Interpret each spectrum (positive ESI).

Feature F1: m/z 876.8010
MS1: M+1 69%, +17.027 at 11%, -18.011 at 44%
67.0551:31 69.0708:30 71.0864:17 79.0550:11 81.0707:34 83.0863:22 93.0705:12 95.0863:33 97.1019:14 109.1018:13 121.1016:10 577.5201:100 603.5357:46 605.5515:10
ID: Level 3: TG 52:2 | C55H102O6 | [M+NH4]+. RT = 11.2 min Collision energy 40.
Annotated peaks: m/z 121.1016 C9H13+; m/z 109.1018 C8H13+; m/z 97.1019 C7H13+; m/z 95.0863 C7H11+; m/z 93.0705 C7H9+; m/z 83.0863 C6H11+; m/z 81.0707 C6H9+; m/z 79.0550 C6H7+; m/z 71.0864 C5H11+; m/z 69.0708 C5H9+; m/z 67.0551 C5H7+

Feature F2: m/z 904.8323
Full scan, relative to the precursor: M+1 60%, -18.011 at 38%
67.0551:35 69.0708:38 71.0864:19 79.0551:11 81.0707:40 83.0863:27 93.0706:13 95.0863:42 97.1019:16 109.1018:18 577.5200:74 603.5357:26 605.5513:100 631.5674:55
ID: triacylglycerol; TG 54:2; C57H106O6; [M+NH4]+. Only the total of carbons and double bonds is known. RT = 11.2 min Collision energy 40.
Annotated peaks: m/z 109.1018 C8H13+; m/z 97.1019 C7H13+; m/z 95.0863 C7H11+; m/z 93.0706 C7H9+; m/z 83.0863 C6H11+; m/z 81.0707 C6H9+; m/z 79.0551 C6H7+; m/z 71.0864 C5H11+; m/z 69.0708 C5H9+; m/z 67.0551 C5H7+

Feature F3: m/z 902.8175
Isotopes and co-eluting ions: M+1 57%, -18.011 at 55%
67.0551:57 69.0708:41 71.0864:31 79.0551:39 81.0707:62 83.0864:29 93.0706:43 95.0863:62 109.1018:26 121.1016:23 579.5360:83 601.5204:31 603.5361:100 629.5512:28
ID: [M+NH4]+ of TG 54:3, C57H104O6 (rule-based lipid annotation). RT = 11.3 min Collision energy 40.
Annotated peaks: m/z 121.1016 C9H13+; m/z 109.1018 C8H13+; m/z 95.0863 C7H11+; m/z 93.0706 C7H9+; m/z 83.0864 C6H11+; m/z 81.0707 C6H9+; m/z 79.0551 C6H7+; m/z 71.0864 C5H11+; m/z 69.0708 C5H9+; m/z 67.0551 C5H7+

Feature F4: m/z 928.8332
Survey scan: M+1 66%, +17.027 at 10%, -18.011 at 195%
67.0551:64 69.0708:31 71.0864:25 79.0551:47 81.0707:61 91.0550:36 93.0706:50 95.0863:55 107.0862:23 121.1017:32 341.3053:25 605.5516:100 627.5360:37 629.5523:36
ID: Level 3: TG 56:4 | C59H106O6 | [M+NH4]+. Only the total of carbons and double bonds is known. RT = 11.3 min Collision energy 40.
Annotated peaks: m/z 629.5523 C41H73O4+; m/z 121.1017 C9H13+; m/z 107.0862 C8H11+; m/z 95.0863 C7H11+; m/z 93.0706 C7H9+; m/z 91.0550 C7H7+; m/z 81.0707 C6H9+; m/z 79.0551 C6H7+; m/z 71.0864 C5H11+; m/z 69.0708 C5H9+; m/z 67.0551 C5H7+

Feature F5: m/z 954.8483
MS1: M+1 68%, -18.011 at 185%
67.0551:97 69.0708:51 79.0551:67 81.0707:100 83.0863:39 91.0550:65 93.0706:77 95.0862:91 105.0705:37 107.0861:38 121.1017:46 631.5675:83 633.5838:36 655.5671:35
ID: [M+NH4]+ of TG 58:5, C61H108O6 (rule-based lipid annotation). RT = 11.3 min Collision energy 40.
Annotated peaks: m/z 633.5838 C41H77O4+; m/z 121.1017 C9H13+; m/z 107.0861 C8H11+; m/z 105.0705 C8H9+; m/z 95.0862 C7H11+; m/z 93.0706 C7H9+; m/z 91.0550 C7H7+; m/z 83.0863 C6H11+; m/z 81.0707 C6H9+; m/z 79.0551 C6H7+; m/z 69.0708 C5H9+; m/z 67.0551 C5H7+

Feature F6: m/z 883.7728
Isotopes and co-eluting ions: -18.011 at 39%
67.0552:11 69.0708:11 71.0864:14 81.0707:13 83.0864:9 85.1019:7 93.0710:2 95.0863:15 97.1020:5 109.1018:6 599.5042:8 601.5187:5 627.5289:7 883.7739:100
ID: C55H104NaO6+; most likely C55H104O6 as [M+Na]+. No structure assigned. Class: Glycerolipids. (p = 0.93). RT = 11.3 min Collision energy 40.
Annotated peaks: m/z 883.7739 C55H104NaO6+ (precursor); m/z 601.5187 C37H70NaO4+; m/z 599.5042 C37H68NaO4+; m/z 109.1018 C8H13+; m/z 97.1020 C7H13+; m/z 95.0863 C7H11+; m/z 93.0710 C7H9+; m/z 85.1019 C6H13+; m/z 83.0864 C6H11+; m/z 81.0707 C6H9+; m/z 71.0864 C5H11+; m/z 69.0708 C5H9+; m/z 67.0552 C5H7+

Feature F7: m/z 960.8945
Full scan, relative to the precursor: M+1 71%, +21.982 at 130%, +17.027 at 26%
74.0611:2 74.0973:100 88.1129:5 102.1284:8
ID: The ion is C61H118NO6+. (p = 0.92). RT = 11.3 min Collision energy 40.

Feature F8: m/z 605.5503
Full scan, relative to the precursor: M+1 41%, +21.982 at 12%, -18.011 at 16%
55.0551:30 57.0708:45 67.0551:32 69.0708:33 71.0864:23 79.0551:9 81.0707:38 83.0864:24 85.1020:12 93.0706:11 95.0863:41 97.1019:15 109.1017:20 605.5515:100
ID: The ion is C39H73O4+. (p = 1.00). RT = 11.3 min Collision energy 40.
Annotated peaks: m/z 605.5515 C39H73O4+ (precursor); m/z 109.1017 C8H13+; m/z 97.1019 C7H13+; m/z 95.0863 C7H11+; m/z 93.0706 C7H9+; m/z 85.1020 C6H13+; m/z 83.0864 C6H11+; m/z 81.0707 C6H9+; m/z 79.0551 C6H7+; m/z 71.0864 C5H11+; m/z 69.0708 C5H9+; m/z 67.0551 C5H7+; m/z 57.0708 C4H9+; m/z 55.0551 C4H7+

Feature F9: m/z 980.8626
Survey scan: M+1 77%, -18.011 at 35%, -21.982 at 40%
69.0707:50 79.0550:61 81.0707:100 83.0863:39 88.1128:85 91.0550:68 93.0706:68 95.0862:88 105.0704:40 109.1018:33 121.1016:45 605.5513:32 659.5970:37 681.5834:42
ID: The ion is C63H114NO6+. (p = 0.92). RT = 11.3 min Collision energy 40.
Annotated peaks: m/z 121.1016 C9H13+; m/z 109.1018 C8H13+; m/z 105.0704 C8H9+; m/z 95.0862 C7H11+; m/z 93.0706 C7H9+; m/z 91.0550 C7H7+; m/z 83.0863 C6H11+; m/z 81.0707 C6H9+; m/z 79.0550 C6H7+; m/z 69.0707 C5H9+

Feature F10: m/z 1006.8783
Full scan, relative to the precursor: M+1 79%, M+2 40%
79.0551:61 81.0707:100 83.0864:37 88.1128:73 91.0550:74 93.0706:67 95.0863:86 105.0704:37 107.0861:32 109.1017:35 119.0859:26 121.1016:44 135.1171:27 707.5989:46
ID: The ion is C65H116NO6+. Class: Glycerolipids. (p = 0.92). RT = 11.3 min Collision energy 40.
Annotated peaks: m/z 135.1171 C10H15+; m/z 121.1016 C9H13+; m/z 119.0859 C9H11+; m/z 109.1017 C8H13+; m/z 107.0861 C8H11+; m/z 105.0704 C8H9+; m/z 95.0863 C7H11+; m/z 93.0706 C7H9+; m/z 91.0550 C7H7+; m/z 83.0864 C6H11+; m/z 81.0707 C6H9+; m/z 79.0551 C6H7+

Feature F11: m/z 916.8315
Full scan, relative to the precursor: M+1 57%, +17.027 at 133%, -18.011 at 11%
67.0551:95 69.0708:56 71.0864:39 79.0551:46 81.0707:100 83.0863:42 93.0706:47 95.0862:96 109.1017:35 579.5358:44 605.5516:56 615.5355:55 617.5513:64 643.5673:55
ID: The ion is C58H110NO6+. (p = 1.00). RT = 11.3 min Collision energy 40.
Annotated peaks: m/z 109.1017 C8H13+; m/z 95.0862 C7H11+; m/z 93.0706 C7H9+; m/z 83.0863 C6H11+; m/z 81.0707 C6H9+; m/z 79.0551 C6H7+; m/z 71.0864 C5H11+; m/z 69.0708 C5H9+; m/z 67.0551 C5H7+

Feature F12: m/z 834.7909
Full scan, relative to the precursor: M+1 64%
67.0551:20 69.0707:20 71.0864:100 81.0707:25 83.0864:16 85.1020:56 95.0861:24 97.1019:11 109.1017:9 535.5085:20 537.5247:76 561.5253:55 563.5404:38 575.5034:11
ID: C53H104NO5+; most likely C53H100O5 as [M+NH4]+. No structure assigned. Class: Glycerolipids. (p = 0.97). RT = 11.3 min Collision energy 40.
Annotated peaks: m/z 109.1017 C8H13+; m/z 97.1019 C7H13+; m/z 95.0861 C7H11+; m/z 85.1020 C6H13+; m/z 83.0864 C6H11+; m/z 81.0707 C6H9+; m/z 71.0864 C5H11+; m/z 69.0707 C5H9+; m/z 67.0551 C5H7+

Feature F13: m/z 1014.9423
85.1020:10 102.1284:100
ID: The ion is C65H124NO6+. (p = 0.91). RT = 11.3 min Collision energy 40.
Annotated peaks: m/z 85.1020 C6H13+

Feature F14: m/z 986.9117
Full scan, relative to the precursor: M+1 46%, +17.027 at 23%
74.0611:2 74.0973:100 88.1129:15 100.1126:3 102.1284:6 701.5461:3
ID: The ion is C63H120NO6+. Class: Glycerolipids. (p = 0.96). RT = 11.3 min Collision energy 40.

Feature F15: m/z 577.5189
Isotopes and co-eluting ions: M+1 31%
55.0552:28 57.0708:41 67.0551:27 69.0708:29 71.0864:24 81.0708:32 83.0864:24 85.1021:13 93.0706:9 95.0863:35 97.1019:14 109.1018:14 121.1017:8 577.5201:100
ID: The ion is C37H69O4+. (p = 1.00). RT = 11.3 min Collision energy 40.
Annotated peaks: m/z 577.5201 C37H69O4+ (precursor); m/z 121.1017 C9H13+; m/z 109.1018 C8H13+; m/z 97.1019 C7H13+; m/z 95.0863 C7H11+; m/z 93.0706 C7H9+; m/z 85.1021 C6H13+; m/z 83.0864 C6H11+; m/z 81.0708 C6H9+; m/z 71.0864 C5H11+; m/z 69.0708 C5H9+; m/z 67.0551 C5H7+; m/z 57.0708 C4H9+; m/z 55.0552 C4H7+

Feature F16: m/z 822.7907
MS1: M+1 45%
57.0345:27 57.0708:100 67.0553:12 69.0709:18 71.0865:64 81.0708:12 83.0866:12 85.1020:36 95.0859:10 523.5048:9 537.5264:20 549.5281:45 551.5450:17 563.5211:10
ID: Best ion formula, uncertain: C52H104NO5+. RT = 11.3 min Collision energy 40.
Annotated peaks: m/z 551.5450 C36H71O3+; m/z 549.5281 C36H69O3+; m/z 537.5264 C35H69O3+; m/z 95.0859 C7H11+; m/z 85.1020 C6H13+; m/z 83.0866 C6H11+; m/z 81.0708 C6H9+; m/z 71.0865 C5H11+; m/z 69.0709 C5H9+; m/z 67.0553 C5H7+; m/z 57.0708 C4H9+; m/z 57.0345 C3H5O+

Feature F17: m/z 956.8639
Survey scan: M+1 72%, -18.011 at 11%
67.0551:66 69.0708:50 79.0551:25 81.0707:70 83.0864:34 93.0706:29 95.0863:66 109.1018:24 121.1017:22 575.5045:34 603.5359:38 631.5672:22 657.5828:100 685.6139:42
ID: Level 3: TG 58:4 | C61H110O6 | [M+NH4]+. Sum composition; the individual chains are not resolved. RT = 11.3 min Collision energy 40.
Annotated peaks: m/z 121.1017 C9H13+; m/z 109.1018 C8H13+; m/z 95.0863 C7H11+; m/z 93.0706 C7H9+; m/z 83.0864 C6H11+; m/z 81.0707 C6H9+; m/z 79.0551 C6H7+; m/z 69.0708 C5H9+; m/z 67.0551 C5H7+

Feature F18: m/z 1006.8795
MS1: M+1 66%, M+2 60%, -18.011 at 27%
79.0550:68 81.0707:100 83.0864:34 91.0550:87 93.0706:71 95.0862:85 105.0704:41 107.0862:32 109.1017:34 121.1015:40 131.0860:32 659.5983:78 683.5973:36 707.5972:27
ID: The ion is C65H116NO6+. (p = 0.92). RT = 11.4 min Collision energy 40.
Annotated peaks: m/z 131.0860 C10H11+; m/z 121.1015 C9H13+; m/z 109.1017 C8H13+; m/z 107.0862 C8H11+; m/z 105.0704 C8H9+; m/z 95.0862 C7H11+; m/z 93.0706 C7H9+; m/z 91.0550 C7H7+; m/z 83.0864 C6H11+; m/z 81.0707 C6H9+; m/z 79.0550 C6H7+

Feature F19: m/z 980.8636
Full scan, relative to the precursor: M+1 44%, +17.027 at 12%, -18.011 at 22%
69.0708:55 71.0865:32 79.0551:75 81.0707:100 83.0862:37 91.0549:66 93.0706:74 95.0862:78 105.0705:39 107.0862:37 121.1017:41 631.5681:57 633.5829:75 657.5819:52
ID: The ion is C63H114NO6+. (p = 0.92). RT = 11.4 min Collision energy 40.
Annotated peaks: m/z 631.5681 C41H75O4+; m/z 121.1017 C9H13+; m/z 107.0862 C8H11+; m/z 105.0705 C8H9+; m/z 95.0862 C7H11+; m/z 93.0706 C7H9+; m/z 91.0549 C7H7+; m/z 83.0862 C6H11+; m/z 81.0707 C6H9+; m/z 79.0551 C6H7+; m/z 71.0865 C5H11+; m/z 69.0708 C5H9+

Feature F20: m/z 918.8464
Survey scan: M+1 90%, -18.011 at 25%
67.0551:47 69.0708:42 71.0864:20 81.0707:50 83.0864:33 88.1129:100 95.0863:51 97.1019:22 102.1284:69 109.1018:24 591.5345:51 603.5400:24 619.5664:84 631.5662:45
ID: The ion is C58H112NO6+. (p = 0.98). RT = 11.4 min Collision energy 40.
Annotated peaks: m/z 603.5400 C39H71O4+; m/z 109.1018 C8H13+; m/z 97.1019 C7H13+; m/z 95.0863 C7H11+; m/z 83.0864 C6H11+; m/z 81.0707 C6H9+; m/z 71.0864 C5H11+; m/z 69.0708 C5H9+; m/z 67.0551 C5H7+

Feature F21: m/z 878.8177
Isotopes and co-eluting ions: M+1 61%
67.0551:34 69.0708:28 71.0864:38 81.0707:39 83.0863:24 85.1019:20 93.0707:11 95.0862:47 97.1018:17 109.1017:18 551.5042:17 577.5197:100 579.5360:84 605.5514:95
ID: [M+NH4]+ of TG 52:1, C55H104O6 (rule-based lipid annotation). Sum composition; the individual chains are not resolved. RT = 11.4 min Collision energy 40.
Annotated peaks: m/z 109.1017 C8H13+; m/z 97.1018 C7H13+; m/z 95.0862 C7H11+; m/z 93.0707 C7H9+; m/z 85.1019 C6H13+; m/z 83.0863 C6H11+; m/z 81.0707 C6H9+; m/z 71.0864 C5H11+; m/z 69.0708 C5H9+; m/z 67.0551 C5H7+

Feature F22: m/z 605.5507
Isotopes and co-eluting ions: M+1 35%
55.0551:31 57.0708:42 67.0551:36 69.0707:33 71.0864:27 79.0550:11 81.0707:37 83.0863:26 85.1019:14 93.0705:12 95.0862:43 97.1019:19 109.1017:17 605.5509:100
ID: The ion is C39H73O4+. (p = 1.00) May be an in-source fragment of F21. RT = 11.4 min Collision energy 40.
Annotated peaks: m/z 605.5509 C39H73O4+ (precursor); m/z 109.1017 C8H13+; m/z 97.1019 C7H13+; m/z 95.0862 C7H11+; m/z 93.0705 C7H9+; m/z 85.1019 C6H13+; m/z 83.0863 C6H11+; m/z 81.0707 C6H9+; m/z 79.0550 C6H7+; m/z 71.0864 C5H11+; m/z 69.0707 C5H9+; m/z 67.0551 C5H7+; m/z 57.0708 C4H9+; m/z 55.0551 C4H7+

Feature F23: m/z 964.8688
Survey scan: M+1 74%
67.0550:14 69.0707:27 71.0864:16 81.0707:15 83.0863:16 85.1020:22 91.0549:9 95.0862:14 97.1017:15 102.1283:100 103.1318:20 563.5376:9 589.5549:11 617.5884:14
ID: The ion is C63H114NO5+. Another ion of the same compound would help confirm this. (p = 0.91). RT = 11.4 min Collision energy 40.
Annotated peaks: m/z 102.1283 C6H16N+; m/z 97.1017 C7H13+; m/z 95.0862 C7H11+; m/z 91.0549 C7H7+; m/z 85.1020 C6H13+; m/z 83.0863 C6H11+; m/z 81.0707 C6H9+; m/z 71.0864 C5H11+; m/z 69.0707 C5H9+; m/z 67.0550 C5H7+

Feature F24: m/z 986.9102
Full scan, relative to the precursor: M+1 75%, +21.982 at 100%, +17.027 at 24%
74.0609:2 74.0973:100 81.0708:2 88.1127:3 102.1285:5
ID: The ion is C63H120NO6+. (p = 0.96). RT = 11.4 min Collision energy 40.

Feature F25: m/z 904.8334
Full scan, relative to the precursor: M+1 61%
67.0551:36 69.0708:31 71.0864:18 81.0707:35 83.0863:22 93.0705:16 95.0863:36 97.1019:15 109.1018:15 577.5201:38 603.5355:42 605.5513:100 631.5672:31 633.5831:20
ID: triacylglycerol; TG 54:2; C57H106O6; [M+NH4]+. RT = 11.4 min Collision energy 40.
Annotated peaks: m/z 109.1018 C8H13+; m/z 97.1019 C7H13+; m/z 95.0863 C7H11+; m/z 93.0705 C7H9+; m/z 83.0863 C6H11+; m/z 81.0707 C6H9+; m/z 71.0864 C5H11+; m/z 69.0708 C5H9+; m/z 67.0551 C5H7+

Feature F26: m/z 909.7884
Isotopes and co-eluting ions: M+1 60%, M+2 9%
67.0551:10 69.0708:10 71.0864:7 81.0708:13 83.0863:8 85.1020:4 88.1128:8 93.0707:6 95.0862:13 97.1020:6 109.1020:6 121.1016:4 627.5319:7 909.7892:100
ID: C57H106NaO6+; most likely C57H106O6 as [M+Na]+. No structure assigned. (p = 0.91). RT = 11.4 min Collision energy 40.
Annotated peaks: m/z 909.7892 C57H106NaO6+ (precursor); m/z 121.1016 C9H13+; m/z 109.1020 C8H13+; m/z 97.1020 C7H13+; m/z 95.0862 C7H11+; m/z 93.0707 C7H9+; m/z 85.1020 C6H13+; m/z 83.0863 C6H11+; m/z 81.0708 C6H9+; m/z 71.0864 C5H11+; m/z 69.0708 C5H9+; m/z 67.0551 C5H7+

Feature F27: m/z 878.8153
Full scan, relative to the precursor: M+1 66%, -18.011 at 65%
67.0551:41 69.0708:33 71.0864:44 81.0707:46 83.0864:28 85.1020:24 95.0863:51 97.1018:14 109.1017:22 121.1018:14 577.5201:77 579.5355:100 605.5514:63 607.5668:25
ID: [M+NH4]+ of TG 52:1, C55H104O6 (rule-based lipid annotation). RT = 11.4 min Collision energy 40.
Annotated peaks: m/z 121.1018 C9H13+; m/z 109.1017 C8H13+; m/z 97.1018 C7H13+; m/z 95.0863 C7H11+; m/z 85.1020 C6H13+; m/z 83.0864 C6H11+; m/z 81.0707 C6H9+; m/z 71.0864 C5H11+; m/z 69.0708 C5H9+; m/z 67.0551 C5H7+

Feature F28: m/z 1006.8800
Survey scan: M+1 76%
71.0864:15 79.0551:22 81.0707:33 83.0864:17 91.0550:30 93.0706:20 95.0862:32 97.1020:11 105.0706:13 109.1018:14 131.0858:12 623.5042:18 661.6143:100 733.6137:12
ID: Lipid: TG 62:7 (C65H112O6, [M+NH4]+). RT = 11.5 min Collision energy 40.
Annotated peaks: m/z 131.0858 C10H11+; m/z 109.1018 C8H13+; m/z 105.0706 C8H9+; m/z 97.1020 C7H13+; m/z 95.0862 C7H11+; m/z 93.0706 C7H9+; m/z 91.0550 C7H7+; m/z 83.0864 C6H11+; m/z 81.0707 C6H9+; m/z 79.0551 C6H7+; m/z 71.0864 C5H11+

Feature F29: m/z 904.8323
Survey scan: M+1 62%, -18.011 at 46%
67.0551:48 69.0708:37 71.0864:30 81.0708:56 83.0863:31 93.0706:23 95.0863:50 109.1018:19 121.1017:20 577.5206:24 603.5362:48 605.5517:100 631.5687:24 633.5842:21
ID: triacylglycerol; TG 54:2; C57H106O6; [M+NH4]+. Only the total of carbons and double bonds is known. RT = 11.5 min Collision energy 40.
Annotated peaks: m/z 633.5842 C41H77O4+; m/z 631.5687 C41H75O4+; m/z 121.1017 C9H13+; m/z 109.1018 C8H13+; m/z 95.0863 C7H11+; m/z 93.0706 C7H9+; m/z 83.0863 C6H11+; m/z 81.0708 C6H9+; m/z 71.0864 C5H11+; m/z 69.0708 C5H9+; m/z 67.0551 C5H7+

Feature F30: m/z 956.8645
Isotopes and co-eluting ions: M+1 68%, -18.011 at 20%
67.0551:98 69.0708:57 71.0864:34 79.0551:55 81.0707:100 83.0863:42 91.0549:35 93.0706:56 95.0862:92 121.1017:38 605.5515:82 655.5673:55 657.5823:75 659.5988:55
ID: [M+NH4]+ of TG 58:4, C61H110O6 (rule-based lipid annotation). Sum composition; the individual chains are not resolved. RT = 11.5 min Collision energy 40.
Annotated peaks: m/z 121.1017 C9H13+; m/z 95.0862 C7H11+; m/z 93.0706 C7H9+; m/z 91.0549 C7H7+; m/z 83.0863 C6H11+; m/z 81.0707 C6H9+; m/z 79.0551 C6H7+; m/z 71.0864 C5H11+; m/z 69.0708 C5H9+; m/z 67.0551 C5H7+

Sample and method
Species: Homo sapiens; Rickettsia parkeri
Mass spectrometer: Thermo Q Exactive HF hybrid Orbitrap
Run details: time: 4 days; strain: A549; treatment: Rickettsia parkeri infection; material: A549 cells
Study: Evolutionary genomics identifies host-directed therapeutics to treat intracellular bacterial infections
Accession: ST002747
